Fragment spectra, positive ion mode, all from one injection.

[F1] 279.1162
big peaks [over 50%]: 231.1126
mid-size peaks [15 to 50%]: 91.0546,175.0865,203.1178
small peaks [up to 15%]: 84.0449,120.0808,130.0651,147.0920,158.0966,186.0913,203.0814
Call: Fragment formulas: 231.1126 C13H15N2O2+, 203.1178 C12H15N2O+, 175.0865 C10H11N2O+. C14H19N2O2S+; most likely C14H18N2O2S as [M+H]+. No structure assigned. Class: Carboxylic acids and derivatives. Estimated probability 1.00. tR 146 s.
Chance of each structure for C14H18N2O2S [M+H]+: 3-benzyl-6-(2-methylsulfanylethyl)piperazine-2,5-dione, CSCCC1NC(=O)C(Cc2ccccc2)NC1=O (in silico) 0.21 | not listed 0.79

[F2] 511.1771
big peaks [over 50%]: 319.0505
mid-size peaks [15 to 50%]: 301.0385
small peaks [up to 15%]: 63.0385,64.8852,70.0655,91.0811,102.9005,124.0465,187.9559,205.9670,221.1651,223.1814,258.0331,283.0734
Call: Unknown. tR 107 s.

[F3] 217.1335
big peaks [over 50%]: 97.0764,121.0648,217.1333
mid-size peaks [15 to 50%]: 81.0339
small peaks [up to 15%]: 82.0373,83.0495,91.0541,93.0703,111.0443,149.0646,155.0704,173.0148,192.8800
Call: The ion is C13H17N2O+. Estimated probability 0.98. tR 52 s.

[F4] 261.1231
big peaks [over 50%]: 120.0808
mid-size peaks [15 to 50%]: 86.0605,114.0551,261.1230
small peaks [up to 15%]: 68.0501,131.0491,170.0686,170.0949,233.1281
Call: Diagnostic: 120.0808 phenylalanine immonium. Formula C14H16N2O3, ion [M+H]+. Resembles cyclo(Phe-4-Hyp) (O=C1NC(Cc2ccccc2)C(=O)N2CC(O)CC12) but not peak for peak; possibly an isomer. Alternative with the same formula: cyclo(-L-Phe-D-6-Hyp) (O=C1C(Cc2ccccc2)NC(=O)C2(O)CCCN12). tR 97 s.

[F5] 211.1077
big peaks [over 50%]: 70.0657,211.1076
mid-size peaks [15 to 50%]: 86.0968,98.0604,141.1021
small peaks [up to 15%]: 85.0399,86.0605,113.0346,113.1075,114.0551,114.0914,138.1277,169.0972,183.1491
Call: Main product ions: 141.1021 C7H13N2O+, 98.0604 C5H8NO+, 86.0968 C5H12N+, 70.0657 C4H8N+. The ion is C10H15N2O3+. Class: Carboxylic acids and derivatives. Estimated probability 1.00. tR 23 s.

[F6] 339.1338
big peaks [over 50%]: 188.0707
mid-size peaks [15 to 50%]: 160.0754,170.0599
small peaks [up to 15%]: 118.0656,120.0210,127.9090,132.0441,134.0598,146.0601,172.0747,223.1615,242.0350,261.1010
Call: Assigned ions: 188.0707 C11H10NO2+, 160.0754 C10H10NO+. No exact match. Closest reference: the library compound, COc1ccc(NC(Cc2c[nH]c3ccccc23)C(=O)O)cc1 ([M+H]+ 311.1390), shifted by +27.9949 (+CO). 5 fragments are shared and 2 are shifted. That gives C19H18N2O4 ([M+H]+). Treat the relationship as a lead only. tR 160 s.

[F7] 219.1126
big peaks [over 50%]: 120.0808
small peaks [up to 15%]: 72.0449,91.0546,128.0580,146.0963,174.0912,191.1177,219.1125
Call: Main product ions: 146.0963 C10H12N+, 120.0808 C8H10N+. The ion is C12H15N2O2+. Class: Carboxylic acids and derivatives. Estimated probability 1.00. tR 90 s.
Chance of each structure for C12H14N2O2 [M+H]+: Cyclo(L-Phe-Ala), CC1NC(=O)C(Cc2ccccc2)NC1=O 0.46 | not listed 0.54

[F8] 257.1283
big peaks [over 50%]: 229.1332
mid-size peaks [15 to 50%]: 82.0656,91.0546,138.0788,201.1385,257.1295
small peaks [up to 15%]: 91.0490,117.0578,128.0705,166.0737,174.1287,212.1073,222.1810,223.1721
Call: Assigned ions: 229.1332 C14H17N2O+, 201.1385 C13H17N2+, 91.0546 C7H7+, 82.0656 C5H8N+. The ion is C15H17N2O2+. Estimated probability 0.99. tR 159 s.

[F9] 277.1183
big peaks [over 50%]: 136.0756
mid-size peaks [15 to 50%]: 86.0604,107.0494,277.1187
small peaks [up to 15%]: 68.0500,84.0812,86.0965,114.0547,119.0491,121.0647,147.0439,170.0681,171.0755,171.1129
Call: Main product ions: 136.0756 C8H10NO+, 107.0494 C7H7O+, 86.0965 C5H12N+, 86.0604 C4H8NO+. The ion is C14H17N2O4+. Estimated probability 0.98. tR 18 s.

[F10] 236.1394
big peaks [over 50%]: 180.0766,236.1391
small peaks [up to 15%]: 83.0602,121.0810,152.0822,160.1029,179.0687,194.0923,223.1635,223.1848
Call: Main product ions: 194.0923 C9H12N3O2+, 180.0766 C8H10N3O2+, 152.0822 C7H10N3O+. The ion is C12H18N3O2+. Estimated probability 0.97. tR 147 s.

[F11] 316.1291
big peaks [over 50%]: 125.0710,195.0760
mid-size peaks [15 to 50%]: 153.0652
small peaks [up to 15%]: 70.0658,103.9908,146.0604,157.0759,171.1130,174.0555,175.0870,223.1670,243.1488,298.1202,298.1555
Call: Fragment formulas: 195.0760 C9H11N2O3+, 174.0555 C10H8NO2+, 153.0652 C7H9N2O2+, 125.0710 C6H9N2O+. C16H18N3O4+; most likely C16H17N3O4 as [M+H]+. No structure assigned. Estimated probability 0.98. tR 122 s.
Chance of each structure for C16H17N3O4 [M+H]+: Asperochramide D, O=C1NC(CC2(O)C(=O)Nc3ccccc32)C(=O)N2CCCC12 0.08 | O=CNc1ccccc1C(=O)CC1NC(=O)C2CCCN2C1=O (in silico) 0.04 | not listed 0.88

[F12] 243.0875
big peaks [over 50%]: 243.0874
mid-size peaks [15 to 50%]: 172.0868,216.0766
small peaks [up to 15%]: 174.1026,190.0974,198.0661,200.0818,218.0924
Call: Losses: CHN (hydrogen cyanide) to 216.0766. [M+H]+, C12H10N4O2, Cc1cc2nc3nc(O)nc(O)c3nc2cc1C, lumichrome [level 2]. Belongs to Organoheterocyclic compounds / Pteridines and derivatives. tR 151 s.

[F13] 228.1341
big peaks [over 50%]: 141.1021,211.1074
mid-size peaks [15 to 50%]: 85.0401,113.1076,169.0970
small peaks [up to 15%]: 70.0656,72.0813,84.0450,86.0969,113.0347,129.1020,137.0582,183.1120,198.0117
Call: Main product ions: 211.1074 C10H15N2O3+, 141.1021 C7H13N2O+. C10H18N3O3+; most likely C10H17N3O3 as [M+H]+. No structure assigned. Class: Carboxylic acids and derivatives. Estimated probability 0.89. tR 23 s.
Chance of each structure for C10H17N3O3 [M+H]+: Cordycedipeptide A, CCC(C)C1NC(=O)C(CC(N)=O)NC1=O 0.39 | CC(C)CC1NC(=O)C(CC(N)=O)NC1=O 0.20 | not listed 0.41

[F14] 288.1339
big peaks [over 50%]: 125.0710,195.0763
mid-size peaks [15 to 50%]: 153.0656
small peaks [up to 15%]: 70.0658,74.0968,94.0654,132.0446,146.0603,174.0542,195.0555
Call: Peaks explained: 195.0763 C9H11N2O3+, 174.0542 C10H8NO2+, 153.0656 C7H9N2O2+, 125.0710 C6H9N2O+. The ion is C15H18N3O3+. Estimated probability 1.00. tR 124 s.

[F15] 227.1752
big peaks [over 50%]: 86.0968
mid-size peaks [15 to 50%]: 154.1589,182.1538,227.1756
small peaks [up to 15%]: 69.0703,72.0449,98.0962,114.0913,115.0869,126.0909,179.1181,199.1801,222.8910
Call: Fragment formulas: 182.1538 C11H20NO+, 86.0968 C5H12N+. The ion is C12H23N2O2+. Class: Carboxylic acids and derivatives. Estimated probability 1.00. tR 139 s.

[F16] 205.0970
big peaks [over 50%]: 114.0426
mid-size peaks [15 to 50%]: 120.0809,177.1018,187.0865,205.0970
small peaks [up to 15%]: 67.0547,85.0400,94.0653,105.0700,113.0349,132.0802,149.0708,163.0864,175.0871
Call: Assigned ions: 187.0865 C11H11N2O+, 120.0809 C8H10N+. The ion is C11H13N2O2+. Estimated probability 1.00. tR 141 s.

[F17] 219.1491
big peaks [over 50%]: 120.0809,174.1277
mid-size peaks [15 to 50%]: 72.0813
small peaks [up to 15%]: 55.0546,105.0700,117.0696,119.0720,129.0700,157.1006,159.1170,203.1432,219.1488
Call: Fragment formulas: 174.1277 C12H16N+, 120.0809 C8H10N+, 117.0696 C9H9+, 72.0813 C4H10N+. The ion is C13H19N2O+. Class: Carboxylic acids and derivatives. Estimated probability 1.00. tR 151 s.

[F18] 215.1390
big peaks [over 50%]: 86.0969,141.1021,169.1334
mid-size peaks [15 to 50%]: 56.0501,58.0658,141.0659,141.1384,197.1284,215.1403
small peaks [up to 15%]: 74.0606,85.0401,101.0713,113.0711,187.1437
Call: Main product ions: 197.1284 C10H17N2O2+, 169.1334 C9H17N2O+, 141.1021 C7H13N2O+, 86.0969 C5H12N+. C10H19N2O3+; most likely C10H18N2O3 as [M+H]+. No structure assigned. Estimated probability 0.99. tR 30 s.
Chance of each structure for C10H18N2O3 [M+H]+: CC(C)CC1NC(=O)C(C(C)O)NC1=O 0.20 | 3-butan-2-yl-6-(1-hydroxyethyl)piperazine-2,5-dione, CCC(C)C1NC(=O)C(C(C)O)NC1=O (in silico) 0.08 | not listed 0.72

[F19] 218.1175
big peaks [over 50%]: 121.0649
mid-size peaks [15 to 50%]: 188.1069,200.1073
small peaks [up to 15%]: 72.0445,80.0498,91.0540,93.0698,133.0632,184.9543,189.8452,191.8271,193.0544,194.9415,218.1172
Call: C13H16NO2+; most likely C13H15NO2 as [M+H]+. No structure assigned. Estimated probability 0.85. tR 162 s.
Chance of each structure for C13H15NO2 [M+H]+: OCc1cccn1CCc1ccc(O)cc1 (in silico) 0.14 | [4-[[3-(hydroxymethyl)pyrrol-1-yl]methyl]phenyl]methanol, OCc1ccc(Cn2ccc(CO)c2)cc1 0.05 | not listed 0.81

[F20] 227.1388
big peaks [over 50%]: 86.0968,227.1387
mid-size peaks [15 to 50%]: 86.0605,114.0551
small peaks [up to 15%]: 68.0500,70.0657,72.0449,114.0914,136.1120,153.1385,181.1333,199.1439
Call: Peaks explained: 114.0551 C5H8NO2+, 86.0968 C5H12N+, 86.0605 C4H8NO+, 68.0500 C4H6N+. C11H19N2O3+; most likely C11H18N2O3 as [M+H]+. No structure assigned. Class: Carboxylic acids and derivatives. Estimated probability 0.96. tR 66 s.
Chance of each structure for C11H18N2O3 [M+H]+: CC(C)CC1NC(=O)C2C(O)CCN2C1=O 0.27 | cyclo(L-Leu-L-4-Hyp), CC(C)CC1NC(=O)C2CC(O)CN2C1=O 0.12 | cyclo(2-Hydroxy-Pro-Leu), CC(C)CC1NC(=O)C2(O)CCCN2C1=O 0.09 | CCC(C)C1NC(=O)C2C(O)CCN2C1=O 0.06 | CC(C)CC1N=C(O)C2CCC(O)N2C1=O 0.06 | not listed 0.40

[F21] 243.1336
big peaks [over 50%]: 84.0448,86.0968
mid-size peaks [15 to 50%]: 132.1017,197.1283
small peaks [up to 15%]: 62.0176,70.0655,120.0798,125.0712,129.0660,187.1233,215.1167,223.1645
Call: The ion is C11H19N2O4+. Class: Carboxylic acids and derivatives. Estimated probability 1.00. tR 92 s.

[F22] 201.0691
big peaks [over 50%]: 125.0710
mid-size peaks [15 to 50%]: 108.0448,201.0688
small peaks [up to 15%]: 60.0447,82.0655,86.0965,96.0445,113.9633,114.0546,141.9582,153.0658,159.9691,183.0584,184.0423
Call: Fragments: 183.0584 C8H11N2OS+, 153.0658 C7H9N2O2+, 125.0710 C6H9N2O+, 108.0448 C6H6NO+. The ion is C8H13N2O2S+. Estimated probability 0.99. tR 50 s.

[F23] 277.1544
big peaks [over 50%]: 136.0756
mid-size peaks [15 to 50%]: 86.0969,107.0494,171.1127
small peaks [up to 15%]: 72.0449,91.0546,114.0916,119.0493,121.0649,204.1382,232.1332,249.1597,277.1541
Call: Fragments: 136.0756 C8H10NO+, 107.0494 C7H7O+, 86.0969 C5H12N+. Neutral formula C15H20N2O3 ([M+H]+); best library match Cyclo(Tyr-Leu), SMILES CC(C)CC1NC(=O)C(Cc2ccc(O)cc2)NC1=O. A positional isomer or stereoisomer could give the same spectrum. tR 97 s.

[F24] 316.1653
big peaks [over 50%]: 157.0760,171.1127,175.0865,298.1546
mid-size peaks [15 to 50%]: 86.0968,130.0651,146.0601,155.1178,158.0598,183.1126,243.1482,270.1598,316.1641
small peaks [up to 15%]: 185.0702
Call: Assigned ions: 298.1546 C17H20N3O2+, 175.0865 C10H11N2O+. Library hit: C1(=O)C(CC(C)C)NC(=O)C2CC3(O)c4ccccc4NC3N12; C17H21N3O3; [M+H]+. A positional isomer or stereoisomer could give the same spectrum. tR 161 s.

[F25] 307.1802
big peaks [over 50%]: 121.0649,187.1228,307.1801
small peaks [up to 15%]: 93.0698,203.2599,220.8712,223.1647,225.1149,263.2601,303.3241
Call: Assigned ions: 187.1228 C12H15N2+, 121.0649 C8H9O+, 93.0698 C7H9+. The ion is C20H23N2O+. Estimated probability 0.99. tR 150 s.

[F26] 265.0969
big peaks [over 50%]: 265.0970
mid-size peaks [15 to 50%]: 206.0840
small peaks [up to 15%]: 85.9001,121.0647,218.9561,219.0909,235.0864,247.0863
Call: Main product ions: 247.0863 C16H11N2O+, 235.0864 C15H11N2O+, 219.0909 C15H11N2+, 121.0647 C8H9O+. C16H13N2O2+; most likely C16H12N2O2 as [M+H]+. No structure assigned. Estimated probability 0.93. tR 133 s.
Chance of each structure for C16H12N2O2 [M+H]+: Perlolyrine, OCc1ccc(-c2nccc3c2[nH]c2ccccc23)o1 0.40 | [2-(9H-pyrido[3,4-b]indol-1-yl)furan-3-yl]methanol, OCc1ccoc1-c1nccc2c1[nH]c1ccccc12 0.27 | OCc1ccc(-c2nccc3[nH]c4ccccc4c23)o1 0.08 | [1-(furan-3-yl)-9H-pyrido[3,4-b]indol-7-yl]methanol, OCc1ccc2c(c1)[nH]c1c(-c3ccoc3)nccc12 0.03 | not listed 0.22

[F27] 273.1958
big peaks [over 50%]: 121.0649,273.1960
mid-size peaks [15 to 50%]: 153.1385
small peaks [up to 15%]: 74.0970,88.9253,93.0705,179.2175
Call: Peaks explained: 153.1385 C9H17N2+, 121.0649 C8H9O+, 93.0705 C7H9+, 74.0970 C4H12N+. The ion is C17H25N2O+. Estimated probability 0.99. tR 132 s.

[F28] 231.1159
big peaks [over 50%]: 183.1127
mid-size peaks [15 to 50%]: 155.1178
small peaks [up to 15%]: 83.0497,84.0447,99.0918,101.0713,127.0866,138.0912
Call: The ion is C10H19N2O2S+. Class: Carboximidic acids and derivatives. Estimated probability 1.00. tR 108 s.

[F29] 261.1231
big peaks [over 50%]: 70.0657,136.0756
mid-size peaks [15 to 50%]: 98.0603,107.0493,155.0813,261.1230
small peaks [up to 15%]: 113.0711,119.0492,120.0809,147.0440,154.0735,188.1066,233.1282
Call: Fragment formulas: 233.1282 C13H17N2O2+, 155.0813 C7H11N2O2+, 136.0756 C8H10NO+, 107.0493 C7H7O+, 98.0603 C5H8NO+, 70.0657 C4H8N+. [M+H]+, C14H16N2O3, c1(O)ccc(CC2N=C(O)C3CCCN3C2=O)cc1, cyclo(tyrosyl-prolyl) [level 2]. (Organic acids and derivatives > Carboxylic acids and derivatives). tR 57 s.

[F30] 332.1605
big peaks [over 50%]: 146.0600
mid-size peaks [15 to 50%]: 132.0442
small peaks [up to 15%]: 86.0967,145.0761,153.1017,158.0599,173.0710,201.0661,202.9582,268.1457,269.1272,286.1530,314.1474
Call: Fragments: 201.0661 C11H9N2O2+, 173.0710 C10H9N2O+, 146.0600 C9H8NO+, 145.0761 C9H9N2+, 132.0442 C8H6NO+, 86.0967 C5H12N+. C17H22N3O4+; most likely C17H21N3O4 as [M+H]+. No structure assigned. Estimated probability 0.97. tR 147 s.
Chance of each structure for C17H21N3O4 [M+H]+: CC(C)CC1NC(=O)C2CC3(O)c4ccccc4NC3ON2C1=O (in silico) 0.06 | CC(C)CC1NC(=O)C2(O)CC3(O)c4ccccc4NC3N2C1=O (in silico) 0.05 | not listed 0.89

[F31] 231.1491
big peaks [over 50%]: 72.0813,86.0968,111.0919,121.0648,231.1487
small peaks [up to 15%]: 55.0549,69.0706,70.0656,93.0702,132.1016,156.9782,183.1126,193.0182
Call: Main product ions: 121.0648 C8H9O+, 111.0919 C6H11N2+, 86.0968 C5H12N+, 72.0813 C4H10N+. The ion is C14H19N2O+. Estimated probability 0.97. tR 17 s.

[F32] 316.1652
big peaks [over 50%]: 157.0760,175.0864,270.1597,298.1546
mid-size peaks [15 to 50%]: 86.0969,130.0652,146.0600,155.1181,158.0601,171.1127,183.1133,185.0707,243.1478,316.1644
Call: Fragment formulas: 298.1546 C17H20N3O2+, 270.1597 C16H20N3O+, 175.0864 C10H11N2O+, 171.1127 C8H15N2O2+, 158.0601 C10H8NO+, 157.0760 C10H9N2+. [M+H]+ of C17H21N3O3; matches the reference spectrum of CC(C)CC1NC(=O)C2CC3(O)c4ccccc4NC3N2C1=O. No standard was run, so an isomer is possible. Belongs to Organoheterocyclic compounds / Indoles and derivatives. tR 139 s.

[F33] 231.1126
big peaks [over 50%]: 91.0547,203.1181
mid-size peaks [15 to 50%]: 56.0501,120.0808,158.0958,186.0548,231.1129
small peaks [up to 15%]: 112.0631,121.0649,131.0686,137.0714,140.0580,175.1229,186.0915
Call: Assigned ions: 203.1181 C12H15N2O+, 120.0808 C8H10N+, 91.0547 C7H7+. The ion is C13H15N2O2+. Possibly formed in the source. Estimated probability 1.00. tR 120 s.

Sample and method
Mass spectrometer: Q Exactive HF
Run type: medium control
Study: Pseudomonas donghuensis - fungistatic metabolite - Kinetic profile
